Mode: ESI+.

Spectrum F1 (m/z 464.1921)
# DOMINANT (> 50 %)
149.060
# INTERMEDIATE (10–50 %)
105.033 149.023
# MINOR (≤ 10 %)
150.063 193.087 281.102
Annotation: C23H30NO9+; most likely C23H26O9 as [M+NH4]+. No structure assigned. tR 605 s.
Structure candidates for C23H26O9 [M+NH4]+, most likely first: O=C(OCCOCCOC(=O)c1ccccc1C(=O)OCCOCCO)c1ccccc1 (in silico) (0.23); something else (0.77)
Assigned peaks: 105.033 C7H5O+; 149.023 C8H5O3+; 149.060 C9H9O2+; 193.087 C11H13O3+

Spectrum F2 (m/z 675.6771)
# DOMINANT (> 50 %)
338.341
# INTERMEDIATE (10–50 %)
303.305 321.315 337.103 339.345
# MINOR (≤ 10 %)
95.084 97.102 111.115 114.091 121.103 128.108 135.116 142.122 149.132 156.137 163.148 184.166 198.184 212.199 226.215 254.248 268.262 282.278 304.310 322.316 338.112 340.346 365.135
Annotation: The ion is C44H87N2O2+. tR 1178 s.
Assigned peaks: 95.084 C7H11+; 97.102 C7H13+; 114.091 C6H12NO+; 128.108 C7H14NO+; 135.116 C10H15+; 142.122 C8H16NO+; 149.132 C11H17+; 163.148 C12H19+; 198.184 C12H24NO+; 212.199 C13H26NO+; 226.215 C14H28NO+; 254.248 C16H32NO+; 268.262 C17H34NO+; 282.278 C18H36NO+; 303.305 C22H39+; 321.315 C22H41O+; 338.341 C22H44NO+

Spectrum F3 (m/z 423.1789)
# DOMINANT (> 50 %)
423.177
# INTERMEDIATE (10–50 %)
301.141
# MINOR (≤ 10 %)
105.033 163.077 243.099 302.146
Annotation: C23H28NaO6+; most likely C23H28O6 as [M+Na]+. No structure assigned. Class: Benzene and substituted derivatives. tR 685 s.
Structure candidates for C23H28O6 [M+Na]+, most likely first: 2-[2-(2-benzoyloxypropoxy)propoxy]propyl benzoate, CC(COC(=O)c1ccccc1)OCC(C)OCC(C)OC(=O)c1ccccc1 (0.28); [1-benzoyloxy-1-hydroxy-2-(1-hydroxypropyl)hexyl] benzoate, CCCCC(C(O)CC)C(O)(OC(=O)c1ccccc1)OC(=O)c1ccccc1 (0.05); (1-benzoyloxy-4-ethyl-3,5-dihydroxyheptyl) benzoate, CCC(O)C(CC)C(O)CC(OC(=O)c1ccccc1)OC(=O)c1ccccc1 (0.05); 3-[3-(3-benzoyloxypropoxy)propoxy]propyl benzoate, O=C(OCCCOCCCOCCCOC(=O)c1ccccc1)c1ccccc1 (0.05); (1-benzoyloxy-3,5-dihydroxy-2,4-dimethylheptyl) benzoate, CCC(O)C(C)C(O)C(C)C(OC(=O)c1ccccc1)OC(=O)c1ccccc1 (0.04); something else (0.53)

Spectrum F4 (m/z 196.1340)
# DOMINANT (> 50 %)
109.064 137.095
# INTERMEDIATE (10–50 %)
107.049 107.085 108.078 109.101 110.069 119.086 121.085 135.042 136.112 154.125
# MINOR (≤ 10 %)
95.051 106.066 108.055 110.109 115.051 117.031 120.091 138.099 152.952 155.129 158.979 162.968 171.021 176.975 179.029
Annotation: The ion is C11H18NO2+. tR 543 s.
Assigned peaks: 106.066 C7H8N+ loss of C4H10O2; 107.049 C7H7O+ loss of C4H11NO; 107.085 C8H11+ loss of C3H7NO2; 109.064 C7H9O+ loss of C4H9NO; 109.101 C8H13+ loss of C3H5NO2; 119.086 C9H11+ loss of C2H7NO2; 136.112 C9H14N+ loss of C2H4O2; 137.095 C9H13O+ loss of C2H5NO; 154.125 C9H16NO+ loss of C2H2O

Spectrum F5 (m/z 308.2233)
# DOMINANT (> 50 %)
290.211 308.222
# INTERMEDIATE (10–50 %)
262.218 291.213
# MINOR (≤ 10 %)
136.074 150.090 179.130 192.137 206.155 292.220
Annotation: C18H30NO3+; most likely C18H29NO3 as [M+H]+. No structure assigned. tR 530 s.
Structure candidates for C18H29NO3 [M+H]+, most likely first: 1-hydroxy-12-(5-hydroxy-6-methylpyridin-2-yl)dodecan-6-one, Cc1nc(CCCCCCC(=O)CCCCCO)ccc1O (0.06); 12-(4-hydroxyanilino)dodecanoic acid, O=C(O)CCCCCCCCCCCNc1ccc(O)cc1 (0.04); O=C(O)CC1(CN2CC3(CCCCC3)CC2=O)CCCCC1 (0.03); something else (0.87)
Assigned peaks: 136.074 C8H10NO+; 150.090 C9H12NO+; 206.155 C13H20NO+; 262.218 C17H28NO+ loss of CH2O2; 290.211 C18H28NO2+ loss of H2O; 308.222 C18H30NO3+ (precursor)

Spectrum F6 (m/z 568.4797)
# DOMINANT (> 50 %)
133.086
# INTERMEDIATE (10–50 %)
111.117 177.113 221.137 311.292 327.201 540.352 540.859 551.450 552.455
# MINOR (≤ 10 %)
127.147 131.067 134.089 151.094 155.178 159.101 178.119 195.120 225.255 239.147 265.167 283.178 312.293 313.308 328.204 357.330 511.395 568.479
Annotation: C30H66NO8+; most likely C30H62O8 as [M+NH4]+. No structure assigned. tR 798 s.
Structure candidates for C30H62O8 [M+NH4]+, most likely first: CCCCCCCCCCCCCCCCOCCOCCOCCOCCOCCOCCOCCO (0.48); something else (0.52)
Assigned peaks: 111.117 C8H15+; 127.147 C9H19+; 239.147 C10H23O6+; 265.167 C12H25O6+; 311.292 C20H39O2+; 327.201 C14H31O8+; 551.450 C30H63O8+ loss of NH3; 568.479 C30H66NO8+ (precursor)

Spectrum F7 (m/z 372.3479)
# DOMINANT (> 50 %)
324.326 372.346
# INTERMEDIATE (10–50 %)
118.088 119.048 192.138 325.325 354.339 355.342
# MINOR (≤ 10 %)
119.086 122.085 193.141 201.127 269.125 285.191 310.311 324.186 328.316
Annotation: Ion formula probably C22H46NO3+. tR 609 s.
Structure candidates for C22H45NO3 [M+H]+, most likely first: N,N-bis(2-hydroxyethyl)octadec-9-en-1-amine oxide, CCCCCCCCC=CCCCCCCCC[N+]([O-])(CCO)CCO (0.19); something else (0.81)
Assigned peaks: 118.088 C5H12NO2+; 119.086 C9H11+; 310.311 C20H40NO+ loss of C2H6O2; 324.326 C21H42NO+ loss of CH4O2; 354.339 C22H44NO2+ loss of H2O; 372.346 C22H46NO3+ (precursor)

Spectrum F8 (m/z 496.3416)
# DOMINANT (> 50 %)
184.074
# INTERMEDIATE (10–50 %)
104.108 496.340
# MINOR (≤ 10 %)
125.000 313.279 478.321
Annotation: Lipid: LPC 16:0 (C24H50NO7P, [M+H]+). tR 861 s.
Assigned peaks: 104.108 C5H14NO+; 125.000 C2H6O4P+; 496.340 C24H51NO7P+ (precursor)

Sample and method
Organism listed for the study: Colostethus panamansis
Instrument: maXis
Extract: ethyl acetate
Setting: ventral skin
Medium: R2A broth
Data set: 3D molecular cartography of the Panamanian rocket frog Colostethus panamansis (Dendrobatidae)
